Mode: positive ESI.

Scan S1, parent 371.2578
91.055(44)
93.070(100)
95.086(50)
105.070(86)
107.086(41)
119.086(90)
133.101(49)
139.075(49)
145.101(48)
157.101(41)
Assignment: Ion formula C24H35O3+; adduct and structure open. (p = 0.99). CE 27.5.
Assigned peaks: 91.055 C7H7+; 93.070 C7H9+; 95.086 C7H11+; 105.070 C8H9+; 107.086 C8H11+; 119.086 C9H11+; 133.101 C10H13+; 139.075 C8H11O2+; 145.101 C11H13+; 157.101 C12H13+

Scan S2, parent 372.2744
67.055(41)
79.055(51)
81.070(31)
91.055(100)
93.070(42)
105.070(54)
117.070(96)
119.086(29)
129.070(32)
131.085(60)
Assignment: Ion C20H38NO5+, likely [M+NH4]+ of C20H34O5; structure open. (p = 0.83). CE 27.5.
Possible structures for C20H34O5 [M+NH4]+ (probability): 13,14-dihydro-15-keto-PGF2alpha (LMFA03010027), CCCCCC(=O)CCC1C(O)CC(O)C1CC=CCCCC(=O)O 0.27; none of these 0.73
Assigned peaks: 67.055 C5H7+; 79.055 C6H7+; 81.070 C6H9+; 91.055 C7H7+; 93.070 C7H9+; 105.070 C8H9+; 117.070 C9H9+; 119.086 C9H11+; 129.070 C10H9+; 131.085 C10H11+

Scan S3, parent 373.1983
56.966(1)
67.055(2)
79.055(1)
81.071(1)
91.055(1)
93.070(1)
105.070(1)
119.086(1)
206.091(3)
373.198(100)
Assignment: Ion C20H30NaO5+, likely [M+Na]+ of C20H30O5; structure open. (p = 0.95). CE 27.5.
Assigned peaks: 67.055 C5H7+; 79.055 C6H7+; 81.071 C6H9+; 91.055 C7H7+; 93.070 C7H9+; 105.070 C8H9+; 119.086 C9H11+; 373.198 C20H30NaO5+ (precursor)

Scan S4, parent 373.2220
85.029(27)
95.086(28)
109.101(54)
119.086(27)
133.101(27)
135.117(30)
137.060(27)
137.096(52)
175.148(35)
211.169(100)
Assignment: Ion C19H33O7+, likely [M+H]+ of C19H32O7; structure open. Likely class: Fatty Acyls. (p = 0.98). CE 27.5.
Assigned peaks: 85.029 C4H5O2+; 95.086 C7H11+; 109.101 C8H13+; 119.086 C9H11+; 133.101 C10H13+; 135.117 C10H15+; 137.060 C8H9O2+; 137.096 C9H13O+; 175.148 C13H19+; 211.169 C13H23O2+

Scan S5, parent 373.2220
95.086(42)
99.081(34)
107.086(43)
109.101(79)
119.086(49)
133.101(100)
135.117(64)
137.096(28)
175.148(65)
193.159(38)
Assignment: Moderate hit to Megastigm-5-en-4-one 9-glucoside, CC1=C(CCC(C)OC2OC(CO)C(O)C(O)C2O)C(C)(C)CCC1=O; C19H32O7 as [M+H]+. The formula is firmer than the structure. The isomer CC1=C(CCC(C)OC2OC(CO)C(O)C(O)C2O)C(C)(C)CC(=O)C1 fits about as well. Compound class: Fatty Acyls. CE 27.5.
Assigned peaks: 95.086 C7H11+; 107.086 C8H11+; 109.101 C8H13+; 119.086 C9H11+; 133.101 C10H13+; 135.117 C10H15+; 137.096 C9H13O+; 175.148 C13H19+

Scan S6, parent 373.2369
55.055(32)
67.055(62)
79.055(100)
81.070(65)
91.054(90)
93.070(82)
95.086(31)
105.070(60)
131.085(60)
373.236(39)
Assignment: Ion C23H33O4+, likely [M+H]+ of C23H32O4; structure open. (p = 0.86). CE 27.5.
Possible structures for C23H32O4 [M+H]+ (probability): Prorenoate, CC12CCC(=O)C=C1C1CC1C1C2CCC2(C)C1CCC2(O)CCC(=O)O 0.17; none of these 0.83
Assigned peaks: 55.055 C4H7+; 67.055 C5H7+; 79.055 C6H7+; 81.070 C6H9+; 91.054 C7H7+; 93.070 C7H9+; 95.086 C7H11+; 105.070 C8H9+; 131.085 C10H11+; 373.236 C23H33O4+ (precursor)

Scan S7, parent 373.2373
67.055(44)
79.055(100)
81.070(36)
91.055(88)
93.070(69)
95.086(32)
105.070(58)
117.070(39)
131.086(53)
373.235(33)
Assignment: Ion C23H33O4+, likely [M+H]+ of C23H32O4; structure open. (p = 0.77). CE 27.5.
Possible structures for C23H32O4 [M+H]+ (probability): Prorenoate, CC12CCC(=O)C=C1C1CC1C1C2CCC2(C)C1CCC2(O)CCC(=O)O 0.16; CCC=CCC(O)C=CC=CCC=CC=CC(C=O)CC=CCCOC=O 0.06; none of these 0.78
Assigned peaks: 67.055 C5H7+; 79.055 C6H7+; 81.070 C6H9+; 91.055 C7H7+; 93.070 C7H9+; 95.086 C7H11+; 105.070 C8H9+; 117.070 C9H9+; 131.086 C10H11+; 373.235 C23H33O4+ (precursor)

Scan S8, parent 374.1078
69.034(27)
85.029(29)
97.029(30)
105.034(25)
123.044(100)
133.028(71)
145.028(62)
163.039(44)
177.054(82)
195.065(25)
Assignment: Formula only (level 4): ion C15H20NO10+; adduct uncertain. CE 27.5.
Assigned peaks: 69.034 C4H5O+; 85.029 C4H5O2+; 97.029 C5H5O2+; 105.034 C7H5O+; 123.044 C7H7O2+; 133.028 C8H5O2+; 145.028 C9H5O2+; 163.039 C9H7O3+; 177.054 C10H9O3+; 195.065 C10H11O4+

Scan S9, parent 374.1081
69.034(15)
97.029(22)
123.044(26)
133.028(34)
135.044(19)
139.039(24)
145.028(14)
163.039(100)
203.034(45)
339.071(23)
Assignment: Ion formula probably C15H20NO10+. (p = 0.83). CE 27.5.
Assigned peaks: 69.034 C4H5O+; 97.029 C5H5O2+; 123.044 C7H7O2+; 133.028 C8H5O2+; 135.044 C8H7O2+; 139.039 C7H7O3+; 145.028 C9H5O2+; 163.039 C9H7O3+; 203.034 C11H7O4+; 339.071 C15H15O9+ (H2O + NH3 lost)

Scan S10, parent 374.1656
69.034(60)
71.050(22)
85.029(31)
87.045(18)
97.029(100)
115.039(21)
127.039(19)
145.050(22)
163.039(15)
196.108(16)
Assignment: Ion C13H28NO11+, likely [M+NH4]+ of C13H24O11; structure open. Likely class: Organooxygen compounds. (p = 0.98). CE 27.5.
Assigned peaks: 69.034 C4H5O+; 71.050 C4H7O+; 85.029 C4H5O2+; 87.045 C4H7O2+; 97.029 C5H5O2+; 115.039 C5H7O3+; 127.039 C6H7O3+; 145.050 C6H9O4+; 163.039 C9H7O3+

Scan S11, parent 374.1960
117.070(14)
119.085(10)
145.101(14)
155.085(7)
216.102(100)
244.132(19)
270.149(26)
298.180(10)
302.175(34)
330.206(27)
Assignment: [M+H]+ of Spirotetramat (C21H27NO5); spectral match. CCOC(=O)OC1=C(c2cc(C)ccc2C)C(=O)NC12CCC(OC)CC2. Belongs to Benzenoids > Benzene and substituted derivatives. CE 27.5.
Assigned peaks: 117.070 C9H9+; 119.085 C9H11+; 145.101 C11H13+; 155.085 C12H11+; 216.102 C13H14NO2+; 270.149 C17H20NO2+; 298.180 C19H24NO2+ (C2H4O3 lost); 302.175 C18H24NO3+ (piece *OC1=C(c2cc(C)ccc2C)C(=O)NC12CCC(OC)CC2); 330.206 C20H28NO3+ (CO2 lost)

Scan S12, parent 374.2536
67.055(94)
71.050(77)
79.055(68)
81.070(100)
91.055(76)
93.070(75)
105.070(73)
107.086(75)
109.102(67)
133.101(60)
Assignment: Ion C19H36NO6+, likely [M+NH4]+ of C19H32O6; structure open. (p = 0.94). CE 27.5.
Assigned peaks: 67.055 C5H7+; 71.050 C4H7O+; 79.055 C6H7+; 81.070 C6H9+; 91.055 C7H7+; 93.070 C7H9+; 105.070 C8H9+; 107.086 C8H11+; 109.102 C8H13+; 133.101 C10H13+

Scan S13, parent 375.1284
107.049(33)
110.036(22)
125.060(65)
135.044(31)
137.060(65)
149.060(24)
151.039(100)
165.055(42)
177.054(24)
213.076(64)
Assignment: Ion C16H23O10+, likely [M+H]+ of C16H22O10; structure open. (p = 0.98). CE 27.5.
Assigned peaks: 107.049 C7H7O+; 110.036 C6H6O2+•; 125.060 C7H9O2+; 135.044 C8H7O2+; 137.060 C8H9O2+; 149.060 C9H9O2+; 151.039 C8H7O3+; 165.055 C9H9O3+; 177.054 C10H9O3+; 213.076 C10H13O5+

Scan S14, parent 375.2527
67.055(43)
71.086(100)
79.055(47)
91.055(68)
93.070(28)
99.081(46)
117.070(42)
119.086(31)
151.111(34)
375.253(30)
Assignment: Ion formula C23H35O4+; adduct and structure open. (p = 0.99). CE 27.5.
Assigned peaks: 67.055 C5H7+; 71.086 C5H11+; 79.055 C6H7+; 91.055 C7H7+; 93.070 C7H9+; 99.081 C6H11O+; 117.070 C9H9+; 119.086 C9H11+; 151.111 C10H15O+; 375.253 C23H35O4+ (precursor)

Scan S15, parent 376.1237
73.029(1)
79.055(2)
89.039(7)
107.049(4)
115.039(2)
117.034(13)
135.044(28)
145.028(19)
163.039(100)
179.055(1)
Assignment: Ion C15H22NO10+, likely [M+NH4]+ of C15H18O10; structure open. (p = 0.97). CE 27.5.
Possible structures for C15H18O10 [M+NH4]+ (probability): O=C(C=Cc1ccc(O)c(O)c1)OCC(O)C(O)C(O)C(O)C(=O)O (in silico) 0.19; O=C(C=Cc1ccc(O)c(O)c1)OC(=O)C(O)C(O)C(O)C(O)CO 0.04; none of these 0.77
Assigned peaks: 89.039 C7H5+; 117.034 C8H5O+; 135.044 C8H7O2+; 145.028 C9H5O2+; 163.039 C9H7O3+

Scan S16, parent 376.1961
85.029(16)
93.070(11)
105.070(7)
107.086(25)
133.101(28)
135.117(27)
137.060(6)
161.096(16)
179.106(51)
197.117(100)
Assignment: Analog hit: Deoxyloganic acid (Not validated) | CC1CCC2C(C(=O)O)=COC(OC3OC(CO)C(O)C(O)C3O)C12 | [M+NH4]+ | delta -1.9793 | +CH2 -O. That gives C17H26O8 ([M+NH4]+). Treat the relationship as a lead only. CE 27.5.
Assigned peaks: 93.070 C7H9+; 105.070 C8H9+; 107.086 C8H11+; 133.101 C10H13+; 135.117 C10H15+; 161.096 C11H13O+; 179.106 C11H15O2+; 197.117 C11H17O3+

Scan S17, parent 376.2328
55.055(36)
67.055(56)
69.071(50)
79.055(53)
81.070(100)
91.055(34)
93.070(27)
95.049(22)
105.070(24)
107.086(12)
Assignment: Ion C18H34NO7+, likely [M+NH4]+ of C18H30O7; structure open. (p = 0.91). CE 27.5.
Assigned peaks: 55.055 C4H7+; 67.055 C5H7+; 69.071 C5H9+; 79.055 C6H7+; 81.070 C6H9+; 91.055 C7H7+; 93.070 C7H9+; 95.049 C6H7O+; 105.070 C8H9+; 107.086 C8H11+

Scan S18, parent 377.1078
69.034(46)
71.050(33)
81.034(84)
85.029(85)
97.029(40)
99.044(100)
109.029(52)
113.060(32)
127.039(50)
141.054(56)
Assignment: Ion formula C15H21O11+; adduct and structure open. (p = 0.96). CE 27.5.
Assigned peaks: 69.034 C4H5O+; 71.050 C4H7O+; 81.034 C5H5O+; 85.029 C4H5O2+; 97.029 C5H5O2+; 99.044 C5H7O2+; 109.029 C6H5O2+; 113.060 C6H9O2+; 127.039 C6H7O3+; 141.054 C7H9O3+

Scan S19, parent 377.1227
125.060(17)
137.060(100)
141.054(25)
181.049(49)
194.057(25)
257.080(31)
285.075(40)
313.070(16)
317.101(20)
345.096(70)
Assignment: Ion C19H21O8+, likely [M+H]+ of C19H20O8; structure open. (p = 0.80). CE 27.5.
Assigned peaks: 125.060 C7H9O2+; 137.060 C8H9O2+; 141.054 C7H9O3+; 181.049 C9H9O4+; 194.057 C10H10O4+•; 257.080 C15H13O4+; 285.075 C16H13O5+ (C3H8O3 lost); 313.070 C17H13O6+ (C2H8O2 lost); 317.101 C17H17O6+ (C2H4O2 lost); 345.096 C18H17O7+ (CH4O lost)

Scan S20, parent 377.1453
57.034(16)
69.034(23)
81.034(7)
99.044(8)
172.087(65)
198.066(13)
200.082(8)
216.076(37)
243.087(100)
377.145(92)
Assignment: Neutral formula C17H20N4O6 ([M+H]+); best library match Riboflavin, SMILES Cc1cc2nc3c(=O)[nH]c(=O)nc-3n(CC(O)C(O)C(O)CO)c2cc1C. Compound class: Organoheterocyclic compounds / Pteridines and derivatives. CE 27.5.
Assigned peaks: 57.034 C3H5O+; 69.034 C4H5O+; 81.034 C5H5O+; 99.044 C5H7O2+; 172.087 C10H10N3+; 198.066 C11H8N3O+; 200.082 C11H10N3O+; 216.076 C11H10N3O2+; 377.145 C17H21N4O6+ (precursor)

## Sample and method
Organism listed for the study: Alsophila spinulosa
MS platform: Q Exactive
Project: Reference metabolome of Alsophila spinulosa, several tissues, redundant spectra removed
